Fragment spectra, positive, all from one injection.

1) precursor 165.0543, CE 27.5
147.0437 <100> [C9H7O2+ (loss of H2O)]; 119.0491 <27> [C8H7O+ (loss of CH2O2)]; 137.0958 <12>; 91.0546 <9> [C7H7+ (loss of C2H2O3)]; 119.0855 <8>; 123.0802 <7>; 142.0347 <7>; 165.0539 <6> [precursor]; 119.0189 <6>; 147.0798 <5>; 123.0441 <4> [C7H7O2+ (loss of C2H2O)]; 109.1011 <4>; 95.0859 <4>; 124.0392 <4>; 95.0494 <3>
Best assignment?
Ion formula C9H9O3+; adduct and structure open. Estimated probability 1.00.

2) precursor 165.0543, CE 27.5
147.0438 <100> [C9H7O2+ (loss of H2O)]; 119.0491 <19> [C8H7O+ (loss of CH2O2)]; 91.0546 <5> [C7H7+ (loss of C2H2O3)]
Annotation?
Ion formula C9H9O3+; adduct and structure open. Estimated probability 1.00.

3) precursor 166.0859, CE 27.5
120.0806 <100> [C8H10N+ phenylalanine immonium]; 103.0544 <5> [C8H7+ (loss of CH5NO2)]; 131.0487 <3>
What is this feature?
Best structure, with high confidence: Phenylalanine, NC(Cc1ccccc1)C(=O)O (C9H11NO2, [M+H]+). Class: Carboxylic acids and derivatives. Estimated probability 0.94.
Possible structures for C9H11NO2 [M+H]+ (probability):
- Phenylalanine, NC(Cc1ccccc1)C(=O)O (94%)
- other (6%)

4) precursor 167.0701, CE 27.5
121.0284 <100> [C7H5O2+ (loss of C2H6O)]; 149.0594 <38> [C9H9O2+ (loss of H2O)]; 73.0290 <14> [C3H5O2+ (loss of C6H6O)]; 167.0698 <9> [precursor]; 121.0646 <5> [C8H9O+ (loss of CH2O2)]; 107.0858 <4>; 119.0491 <3>
Which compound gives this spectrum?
Ion formula C9H11O3+; adduct and structure open. Estimated probability 1.00.

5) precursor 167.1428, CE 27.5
167.1427 <100> [precursor]; 149.1323 <88> [C11H17+ (loss of H2O)]; 83.0861 <62> [C6H11+ (loss of C5H8O)]; 69.0706 <61> [C5H9+ (loss of C6H10O)]; 81.0705 <37> [C6H9+ (loss of C5H10O)]; 107.0858 <32> [C8H11+ (loss of C3H8O)]; 93.0703 <29> [C7H9+ (loss of C4H10O)]; 67.0550 <25> [C5H7+ (loss of C6H12O)]; 111.0805 <23> [C7H11O+ (loss of C4H8)]; 121.1013 <21> [C9H13+ (loss of C2H6O)]; 79.0548 <19> [C6H7+ (loss of C5H12O)]; 55.0551 <16> [C4H7+ (loss of C7H12O)]; 97.0650 <15> [C6H9O+ (loss of C5H10)]; 71.0499 <12> [C4H7O+ (loss of C7H12)]; 85.0654 <12> [C5H9O+ (loss of C6H10)]; 95.0859 <11> [C7H11+ (loss of C4H8O)]; 109.0647 <9> [C7H9O+ (loss of C4H10)]; 149.0956 <8>; 109.0761 <8>; 109.1013 <8> [C8H13+ (loss of C3H6O)]; 150.1021 <7>; 125.0964 <6> [C8H13O+ (loss of C3H6)]; 57.0343 <6> [C3H5O+ (loss of C8H14)]; 123.1164 <6> [C9H15+ (loss of C2H4O)]; 123.0438 <4>; 99.0807 <4> [C6H11O+ (loss of C5H8)]; 107.0492 <3>; 83.0493 <3>
Annotation?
Ion formula C11H19O+; adduct and structure open. Estimated probability 1.00.

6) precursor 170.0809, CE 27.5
152.0705 <100> [C8H10NO2+ (loss of H2O)]; 170.0810 <42> [precursor]; 134.0601 <28> [C8H8NO+ (loss of 2 H2O)]; 109.0763 <18>; 142.0498 <18> [C6H8NO3+ (loss of C2H4)]; 96.0687 <16>; 114.0552 <13> [C5H8NO2+ (loss of C3H4O)]; 124.0757 <12> [C7H10NO+ (loss of CH2O2)]; 84.0450 <11> [C4H6NO+ (loss of C4H6O2)]; 126.1025 <8>; 96.0811 <6> [C6H10N+ (loss of C2H2O3)]; 124.0869 <6>; 142.0861 <6> [C7H12NO2+ (loss of CO)]; 97.0764 <5>; 128.9508 <5>; 82.0658 <5> [C5H8N+ (loss of C3H4O3)]; 146.9613 <4>; 108.0168 <4>; 128.0707 <4>; 124.0393 <3>
Annotation?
Ion C8H12NO3+, likely [M+H]+ of C8H11NO3; structure open. Estimated probability 0.89.
Possible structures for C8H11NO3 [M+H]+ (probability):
- pyridoxine, Cc1ncc(CO)c(CO)c1O (33%)
- 1-[3,4-bis(hydroxymethyl)-1H-pyrrol-2-yl]ethanone, CC(=O)c1[nH]cc(CO)c1CO (5%)
- other (62%)

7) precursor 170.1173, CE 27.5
170.1171 <100> [precursor]; 124.1119 <6> [C8H14N+ (loss of CH2O2)]; 128.9508 <4>; 146.9612 <3>; 142.0579 <3>; 152.1064 <2> [C9H14NO+ (loss of H2O)]; 152.0703 <1>; 100.0758 <1> [C5H10NO+ (loss of C4H6O)]; 124.0754 <1> [C7H10NO+ (loss of C2H6O)]; 110.0601 <1> [C6H8NO+ (loss of C3H8O)]; 67.0549 <1> [C5H7+ (loss of C4H9NO2)]
What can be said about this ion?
Ion formula C9H16NO2+; adduct and structure open. Estimated probability 0.99.

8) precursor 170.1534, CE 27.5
69.0705 <100> [C5H9+ (loss of C5H11NO)]; 170.1532 <84> [precursor]; 135.1166 <79> [C10H15+ (loss of H2O + NH3)]; 153.1270 <73> [C10H17O+ (loss of NH3)]; 100.0758 <45> [C5H10NO+ (loss of C5H10)]; 97.0650 <44> [C6H9O+ (loss of C4H11N)]; 114.0913 <44> [C6H12NO+ (loss of C4H8)]; 107.0857 <34> [C8H11+ (loss of C2H9NO)]; 111.1169 <30> [C8H15+ (loss of C2H5NO)]; 81.0704 <27> [C6H9+ (loss of C4H11NO)]; 93.0702 <26> [C7H9+ (loss of C3H11NO)]; 57.0707 <22> [C4H9+ (loss of C6H11NO)]; 83.0860 <22> [C6H11+ (loss of C4H9NO)]; 111.0805 <19> [C7H11O+ (loss of C3H9N)]; 95.0859 <15> [C7H11+ (loss of C3H9NO)]; 86.0603 <15>; 71.0861 <15> [C5H11+ (loss of C5H9NO)]; 128.9505 <15>; 109.1015 <13> [C8H13+ (loss of C2H7NO)]; 83.0495 <12> [C5H7O+ (loss of C5H13N)]; 55.0550 <7> [C4H7+ (loss of C6H13NO)]; 72.0813 <6> [C4H10N+ (loss of C6H10O)]; 67.0549 <5> [C5H7+ (loss of C5H13NO)]; 93.0578 <5>; 146.9605 <5>; 79.0550 <4> [C6H7+ (loss of C4H13NO)]; 110.0710 <4>; 71.0498 <4> [C4H7O+ (loss of C6H13N)]
What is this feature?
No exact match. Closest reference: 10-Hydroxydecanoic acid, O=C(O)CCCCCCCCCO ([M+H-H2O]+ 171.1380), shifted by -0.9840 (+HN -O). Ion formula C10H20NO+. Reads as O replaced by NH (such as acid to amide). The link is tentative.

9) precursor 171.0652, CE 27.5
139.0389 <100> [C7H7O3+ (loss of CH4O)]; 111.0443 <65> [C6H7O2+ (loss of C2H4O2)]; 171.0650 <11> [precursor]; 65.0394 <9> [C5H5+ (loss of C3H6O4)]; 83.0498 <9> [C5H7O+ (loss of C3H4O3)]; 89.0715 <8>; 86.0970 <6>; 72.0451 <6>; 121.0398 <5>; 125.0595 <5>; 69.0705 <4>; 97.0652 <4>; 83.0863 <4>; 93.0339 <4> [C6H5O+ (loss of C2H6O3)]; 55.0552 <4>; 68.9979 <4>; 111.0808 <3>
Best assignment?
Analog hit: 2,6-Dimethoxy-4-methylphenol | COc1cc(C)cc(OC)c1O | [M+H]+ | delta +1.9793 | +O -CH2. So [M+H]+ of C8H10O4. The formula is firmer than the structure.

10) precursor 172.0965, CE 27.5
130.0498 <100> [C5H8NO3+ (loss of C3H6)]; 172.0965 <69> [precursor]; 85.0289 <16> [C4H5O2+ (loss of C4H9NO)]; 102.0553 <13> [C4H8NO2+ (loss of C4H6O)]; 84.0449 <11> [C4H6NO+ (loss of C4H8O2)]; 148.9768 <7>; 126.0913 <5> [C7H12NO+ (loss of CH2O2)]; 154.0861 <5> [C8H12NO2+ (loss of H2O)]; 112.0757 <5> [C6H10NO+ (loss of C2H4O2)]; 84.0811 <5> [C5H10N+ (loss of C3H4O3)]; 130.9662 <4>; 126.0547 <4> [C6H8NO2+ (loss of C2H6O)]; 89.9403 <3>
What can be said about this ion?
Ion formula C8H14NO3+; adduct and structure open. Class: Carboxylic acids and derivatives. Estimated probability 0.99.

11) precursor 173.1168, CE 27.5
109.1013 <100> [C8H13+ (loss of CH2O2 + H2O)]; 67.0549 <97> [C5H7+ (loss of C4H10O3)]; 81.0704 <14> [C6H9+ (loss of C3H8O3)]; 83.0861 <10> [C6H11+ (loss of C3H6O3)]; 173.1168 <10> [precursor]; 131.0850 <8>; 59.0498 <7> [C3H7O+ (loss of C6H10O2)]; 55.0550 <7> [C4H7+ (loss of C5H10O3)]; 119.0855 <6> [C9H11+ (loss of 3 H2O)]; 145.1009 <5>; 95.0856 <5> [C7H11+ (loss of C2H6O3)]; 111.0803 <4>; 93.0701 <4>; 57.0705 <4>; 130.1587 <4>; 71.0497 <3>; 85.0652 <3>
What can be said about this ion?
Ion C9H17O3+, likely [M+H]+ of C9H16O3; structure open. Estimated probability 0.97.
Possible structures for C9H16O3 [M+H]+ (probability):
- FA 9:1+1O, O=CCCCCCCCC(=O)O (14%)
- other (86%)

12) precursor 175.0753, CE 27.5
175.0751 <100> [precursor]; 119.0856 <42> [C9H11+ (loss of C2O2)]; 147.0804 <40> [C10H11O+ (loss of CO)]; 160.0517 <27> [C10H8O2+•]; 132.0570 <26> [C9H8O+•]; 91.0547 <25> [C7H7+ (loss of C4H4O2)]; 115.0546 <17> [C9H7+ (loss of C2H4O2)]; 129.0698 <12> [C10H9+ (loss of CH2O2)]; 117.0700 <11> [C9H9+ (loss of C2H2O2)]; 133.1014 <8>; 128.0620 <5> [C10H8+•]; 107.0494 <5> [C7H7O+ (loss of C4H4O)]; 143.0489 <5> [C10H7O+ (loss of CH4O)]; 119.0491 <5> [C8H7O+ (loss of C3H4O)]; 104.0623 <4>; 70.0657 <4>; 105.0701 <3> [C8H9+ (loss of C3H2O2)]; 147.0438 <3> [C9H7O2+ (loss of C2H4)]; 145.0649 <2> [C10H9O+ (loss of CH2O)]; 87.0444 <2> [C4H7O2+ (loss of C7H4)]; 147.1165 <2>; 69.0704 <1>; 103.0546 <1>; 79.0549 <1>; 93.0701 <1>; 131.0851 <1>; 155.0600 <1>; 157.0420 <1>
Which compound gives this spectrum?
Ion formula C11H11O2+; adduct and structure open. Estimated probability 1.00.
Possible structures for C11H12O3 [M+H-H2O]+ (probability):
- 2-methoxy-6-[(E)-prop-1-enyl]benzoic acid, CC=Cc1cccc(OC)c1C(=O)O (8%)
- 5-methoxy-1,2-dihydronaphthalene-1,2-diol, COc1cccc2c1C=CC(O)C2O (6%)
- 4-hydroxy-5-methoxy-3,4-dihydro-2H-naphthalen-1-one, COc1cccc2c1C(O)CCC2=O (4%)
- Dehydrozingerone, COc1cc(C=CC(C)=O)ccc1O (4%)
- other (78%)

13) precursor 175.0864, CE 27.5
158.0598 <100> [C10H8NO+ (loss of NH3)]; 132.0443 <77> [C8H6NO+ (loss of C2H5N)]; 130.0650 <64> [C9H8N+ (loss of CH3NO)]; 157.0758 <38> [C10H9N2+ (loss of H2O)]; 175.0863 <26> [precursor]; 70.0658 <17> [C4H8N+ (loss of C6H3NO)]; 60.0564 <11>; 116.0707 <10>; 94.0654 <5> [C6H8N+ (loss of C4H3NO)]
What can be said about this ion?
Ion C10H11N2O+, likely [M+H]+ of C10H10N2O; structure open. Estimated probability 0.83.

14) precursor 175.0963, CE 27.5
83.0497 <100> [C5H7O+ (loss of C3H8O3)]; 55.0551 <26> [C4H7+ (loss of C4H8O4)]; 70.0658 <5>; 119.0855 <4>; 85.0290 <3>; 116.0706 <3>
What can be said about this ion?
Ion C8H15O4+, likely [M+H]+ of C8H14O4; structure open. Estimated probability 0.99.
Possible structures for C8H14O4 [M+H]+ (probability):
- 2,3-dihydroxypropyl 3-methylbut-2-enoate, CC(C)=CC(=O)OCC(O)CO (15%)
- Glyceryl methylmethacrylate, CC=C(C)C(=O)OCC(O)CO (12%)
- CC(C)=CC(=O)OC(CO)CO (in silico) (4%)
- other (69%)

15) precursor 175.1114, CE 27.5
175.1112 <100> [precursor]; 147.1167 <34> [C11H15+ (loss of CO)]; 105.0701 <29> [C8H9+ (loss of C4H6O)]; 133.1009 <27> [C10H13+ (loss of C2H2O)]; 119.0857 <24> [C9H11+ (loss of C3H4O)]; 157.1008 <12> [C12H13+ (loss of H2O)]; 87.0443 <7>; 147.0803 <6> [C10H11O+ (loss of C2H4)]; 160.0877 <6> [C11H12O+•]; 142.0773 <6> [C11H10+•]; 133.0647 <5> [C9H9O+ (loss of C3H6)]; 131.0852 <5> [C10H11+ (loss of C2H4O)]; 91.0544 <5> [C7H7+ (loss of C5H8O)]; 93.0700 <5> [C7H9+ (loss of C5H6O)]; 81.0703 <3> [C6H9+ (loss of C6H6O)]; 121.0642 <2> [C8H9O+ (loss of C4H6)]; 107.0858 <2> [C8H11+ (loss of C4H4O)]; 116.0707 <1>; 146.0716 <1>; 95.0856 <1>; 67.0548 <1>
What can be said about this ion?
Ion formula C12H15O+; adduct and structure open. Estimated probability 1.00.

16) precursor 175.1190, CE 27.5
70.0659 <100> [C4H8N+ (loss of C2H7N3O2)]; 175.1189 <69> [precursor]; 116.0709 <61> [C5H10NO2+ (piece *CCCC(N)C(=O)O)]; 60.0565 <60>; 130.0976 <24> [C5H12N3O+ (loss of CH3NO)]; 158.0923 <19> [C6H12N3O2+ (loss of NH3)]; 72.0815 <7> [C4H10N+ (loss of C2H5N3O2)]; 112.0874 <6> [C5H10N3+ (loss of CH5NO2)]; 157.1082 <3> [C6H13N4O+ (loss of H2O)]
What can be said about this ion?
[M+H]+, C6H14N4O2, N=C(N)NCCCC(N)C(=O)O, Arginine [level 2]. Compound class: Organic acids and derivatives / Carboxylic acids and derivatives.

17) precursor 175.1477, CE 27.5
175.1478 <100> [precursor]; 133.1010 <66> [C10H13+ (loss of C3H6)]; 119.0855 <56> [C9H11+ (loss of C4H8)]; 105.0701 <18> [C8H9+ (loss of C5H10)]; 81.0704 <14> [C6H9+ (loss of C7H10)]; 147.1168 <13> [C11H15+ (loss of C2H4)]; 95.0859 <10> [C7H11+ (loss of C6H8)]; 69.0705 <9> [C5H9+ (loss of C8H10)]; 107.0857 <9> [C8H11+ (loss of C5H8)]; 91.0545 <8> [C7H7+ (loss of C6H12)]; 93.0703 <5> [C7H9+ (loss of C6H10)]; 147.0799 <4>; 131.0853 <4> [C10H11+ (loss of C3H8)]; 55.0550 <2>; 160.1240 <2>
Identity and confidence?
Ion formula C13H19+; adduct and structure open. Estimated probability 1.00.
Possible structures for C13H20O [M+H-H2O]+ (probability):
- 2,5,5-trimethyl-1,3,6,7-tetrahydronaphthalen-2-ol, CC1(O)CC=C2C(=CCCC2(C)C)C1 (12%)
- CC1=CC2=CC(O)CC(C)(C)C2CC1 (in silico) (3%)
- other (85%)

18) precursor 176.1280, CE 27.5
176.1279 <100> [precursor]; 130.1227 <73> [C7H16NO+ (loss of CH2O2)]; 112.1123 <56> [C7H14N+ (loss of CH2O2 + H2O)]; 140.1069 <47> [C8H14NO+ (loss of 2 H2O)]; 116.0054 <43>; 72.0814 <27> [C4H10N+ (loss of C4H8O3)]; 101.0600 <23> [C5H9O2+ (loss of C3H9NO)]; 87.0445 <22> [C4H7O2+ (loss of C4H11NO)]; 158.1174 <22> [C8H16NO2+ (loss of H2O)]; 98.0604 <19> [C5H8NO+ (loss of C3H10O2)]; 144.1381 <17>; 158.0811 <16>; 55.0551 <15> [C4H7+ (loss of C4H11NO3)]; 116.0708 <14> [C5H10NO2+ (loss of C3H8O)]; 116.9719 <13>; 58.0660 <12> [C3H8N+ (loss of C5H10O3)]; 70.0658 <12> [C4H8N+ (loss of C4H10O3)]; 86.0605 <11> [C4H8NO+ (loss of C4H10O2)]; 102.0918 <10> [C5H12NO+ (loss of C3H6O2)]; 125.0106 <10>; 85.0653 <8> [C5H9O+ (loss of C3H9NO2)]; 98.9759 <7>; 140.0704 <7>; 73.0846 <7>; 114.0916 <7> [C6H12NO+ (loss of C2H6O2)]; 60.0563 <6>; 76.0762 <6> [C3H10NO+ (loss of C5H8O2)]; 134.9962 <6>
Annotation?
Ion C8H18NO3+, likely [M+H]+ of C8H17NO3; structure open. Estimated probability 0.95.
Possible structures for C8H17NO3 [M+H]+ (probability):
- 2-(1-hydroxypropan-2-ylamino)-3-methylbutanoic acid, CC(CO)NC(C(=O)O)C(C)C (6%)
- 2-(2-hydroxypropylamino)pentanoic acid, CCCC(NCC(C)O)C(=O)O (5%)
- 2-(2-hydroxybutylamino)-2-methylpropanoic acid, CCC(O)CNC(C)(C)C(=O)O (4%)
- other (85%)

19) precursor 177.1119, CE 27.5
57.0707 <100> [C4H9+ (loss of C4H8O4)]; 85.0653 <66> [C5H9O+ (loss of C3H8O3)]; 145.0282 <30>; 159.1014 <14> [C8H15O3+ (loss of H2O)]; 117.0336 <12>; 103.0756 <10> [C5H11O2+ (loss of C3H6O2)]; 149.0593 <7>; 57.0344 <7> [C3H5O+ (loss of C5H12O3)]; 89.0391 <4>
What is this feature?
Ion C8H17O4+, likely [M+H]+ of C8H16O4; structure open. Class: Glycerolipids. Estimated probability 0.99.
Possible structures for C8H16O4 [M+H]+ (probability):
- 1,3-dihydroxypropan-2-yl 3-methylbutanoate, CC(C)CC(=O)OC(CO)CO (28%)
- pentanoic acid 2,3-dihydroxy-propyl ester, CCCCC(=O)OCC(O)CO (17%)
- 3-(3-methylbutyryl)-glycerol, CC(C)CC(=O)OCC(O)CO (8%)
- other (47%)

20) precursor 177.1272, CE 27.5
177.1271 <100> [precursor]; 137.0960 <36> [C9H13O+ (loss of C3H4)]; 119.0856 <33> [C9H11+ (loss of C3H6O)]; 161.0958 <13> [C11H13O+ (loss of CH4)]; 149.1322 <13> [C11H17+ (loss of CO)]; 135.0805 <12> [C9H11O+ (loss of C3H6)]; 133.1011 <9> [C10H13+ (loss of C2H4O)]; 149.0961 <5> [C10H13O+ (loss of C2H4)]; 91.0546 <5> [C7H7+ (loss of C5H10O)]; 105.0700 <5> [C8H9+ (loss of C4H8O)]; 147.0915 <4>; 136.0864 <4>; 121.1013 <3> [C9H13+ (loss of C3H4O)]; 134.1089 <3>; 107.0857 <2> [C8H11+ (loss of C4H6O)]; 159.1169 <2> [C12H15+ (loss of H2O)]; 144.0932 <2>; 122.0719 <2>; 131.0852 <2> [C10H11+ (loss of C2H6O)]; 95.0611 <2>; 83.0563 <1>; 109.0763 <1>; 117.0696 <1>; 136.0508 <1>
Annotation?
Ion formula C12H17O+; adduct and structure open. Estimated probability 0.98.

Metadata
Species named by the depositors: Oryza sativa
Mass spectrometer: Q Exactive
Title: Reference metabolome of Oryza sativa, several tissues, redundant spectra removed
